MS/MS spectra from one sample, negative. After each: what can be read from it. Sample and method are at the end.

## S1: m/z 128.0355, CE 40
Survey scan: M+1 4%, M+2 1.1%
57.034 4 C3H5O- (C2HNO2 lost)
67.019 3 C4H3O- (CH3NO2 lost)
82.030 3 C4H4NO- (CH2O2 lost)
85.030 2 C4H5O2- (HNCO lost)
98.869 1
128.036 100 precursor
Assignment: Ion formula C5H6NO3-; adduct and structure open. Estimated probability 1.00. RT 401 s.

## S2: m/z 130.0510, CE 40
50.067 10
57.034 13 C3H5O- (C2H3NO2 lost)
58.030 16 C2H4NO- (C3H4O2 lost)
59.014 13 C2H3O2- (C3H5NO lost)
86.061 13 C4H8NO- (CO2 lost)
88.041 100 C3H6NO2- (C2H2O lost)
130.051 17 precursor
Assignment: Ion formula C5H8NO3-; adduct and structure open. Likely class: Carboxylic acids and derivatives. Estimated probability 1.00. RT 397 s.

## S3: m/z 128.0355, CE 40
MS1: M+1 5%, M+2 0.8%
57.034 3 C3H5O- (C2HNO2 lost)
67.019 2 C4H3O- (CH3NO2 lost)
78.006 2
82.030 3 C4H4NO- (CH2O2 lost)
128.036 100 precursor
Assignment: Ion formula C5H6NO3-; adduct and structure open. Estimated probability 0.96. RT 378 s.

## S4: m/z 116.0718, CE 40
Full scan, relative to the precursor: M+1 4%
59.014 3 C2H3O2- (C3H7N lost)
72.046 2 C3H6NO- (C2H4O lost)
73.030 4 C3H5O2- (C2H5N lost)
74.025 3 C2H4NO2- (C3H6 lost)
98.025 3
116.072 100 precursor
Assignment: Ion formula C5H10NO2-; adduct and structure open. Likely class: Carboxylic acids and derivatives. Estimated probability 1.00. RT 365 s.

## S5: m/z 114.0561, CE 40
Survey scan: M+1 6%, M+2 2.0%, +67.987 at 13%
59.014 2 C2H3O2- (C3H5N lost)
65.929 1
66.035 1 C4H4N- (CH4O2 lost)
71.050 1 C4H7O- (HNCO lost)
114.056 100 precursor
Assignment: Ion formula C5H8NO2-; adduct and structure open. Estimated probability 0.93. RT 406 s.

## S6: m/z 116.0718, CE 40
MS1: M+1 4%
50.003 1 C3N- (C2H10O2 lost)
55.958 1
59.014 3 C2H3O2- (C3H7N lost)
64.013 1
71.050 8 C4H7O- (CH3NO lost)
72.045 2 C3H6NO- (C2H4O lost)
73.030 4 C3H5O2- (C2H5N lost)
74.025 5 C2H4NO2- (C3H6 lost)
88.040 1 C3H6NO2- (C2H4 lost)
98.025 3
116.072 100 precursor
Assignment: Ion formula C5H10NO2-; adduct and structure open. Likely class: Carboxylic acids and derivatives. Estimated probability 1.00. RT 377 s.

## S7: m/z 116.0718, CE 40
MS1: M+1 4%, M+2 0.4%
59.014 21 C2H3O2- (C3H7N lost)
71.050 2 C4H7O- (CH3NO lost)
73.030 4 C3H5O2- (C2H5N lost)
74.025 7 C2H4NO2- (C3H6 lost)
98.025 3
116.072 100 precursor
Assignment: Ion formula C5H10NO2-; adduct and structure open. Estimated probability 1.00. RT 400 s.

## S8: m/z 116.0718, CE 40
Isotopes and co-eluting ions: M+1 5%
50.902 1
59.014 5 C2H3O2- (C3H7N lost)
72.045 3 C3H6NO- (C2H4O lost)
73.030 11 C3H5O2- (C2H5N lost)
73.066 1 C4H9O- (HNCO lost)
74.025 11 C2H4NO2- (C3H6 lost)
89.015 1
97.856 1
98.025 4
116.072 100 precursor
Assignment: Ion formula C5H10NO2-; adduct and structure open. Likely class: Carboxylic acids and derivatives. Estimated probability 1.00. RT 411 s.

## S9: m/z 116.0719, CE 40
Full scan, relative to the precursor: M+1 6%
59.014 2 C2H3O2- (C3H7N lost)
71.050 29 C4H7O- (CH3NO lost)
72.046 2 C3H6NO- (C2H4O lost)
73.030 4 C3H5O2- (C2H5N lost)
74.025 6 C2H4NO2- (C3H6 lost)
89.015 2
93.919 1
98.025 2
116.072 100 precursor
Assignment: Ion formula C5H10NO2-; adduct and structure open. Estimated probability 1.00. RT 388 s.

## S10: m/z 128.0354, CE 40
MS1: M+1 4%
50.942 1
51.941 1
82.030 3 C4H4NO- (CH2O2 lost)
85.030 3 C4H5O2- (HNCO lost)
128.036 100 precursor
Assignment: Ion formula C5H6NO3-; adduct and structure open. Estimated probability 0.98. RT 413 s.

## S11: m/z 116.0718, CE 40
59.014 2
70.030 2
72.046 16 C3H6NO- (C2H4O lost)
73.030 100 C3H5O2- (C2H5N lost)
74.025 52 C2H4NO2- (C3H6 lost)
88.041 4 C3H6NO2- (C2H4 lost)
98.025 11
99.009 11
116.072 21 precursor
Assignment: Ion formula C5H10NO2-; adduct and structure open. Likely class: Carboxylic acids and derivatives. Estimated probability 1.00. RT 422 s.

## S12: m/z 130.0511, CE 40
53.053 12
86.062 15 C4H8NO- (CO2 lost)
88.041 100 C3H6NO2- (C2H2O lost)
112.040 11 C5H6NO2- (H2O lost)
130.051 22 precursor
Assignment: Ion formula C5H8NO3-; adduct and structure open. Likely class: Carboxylic acids and derivatives. Estimated probability 1.00. RT 408 s.

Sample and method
Sample origin: Mus musculus
MS platform: Thermo Q Exactive Orbitrap
Treatment: vehicle (saline, oral gavage)
Time: 2 hours after treatment
Material: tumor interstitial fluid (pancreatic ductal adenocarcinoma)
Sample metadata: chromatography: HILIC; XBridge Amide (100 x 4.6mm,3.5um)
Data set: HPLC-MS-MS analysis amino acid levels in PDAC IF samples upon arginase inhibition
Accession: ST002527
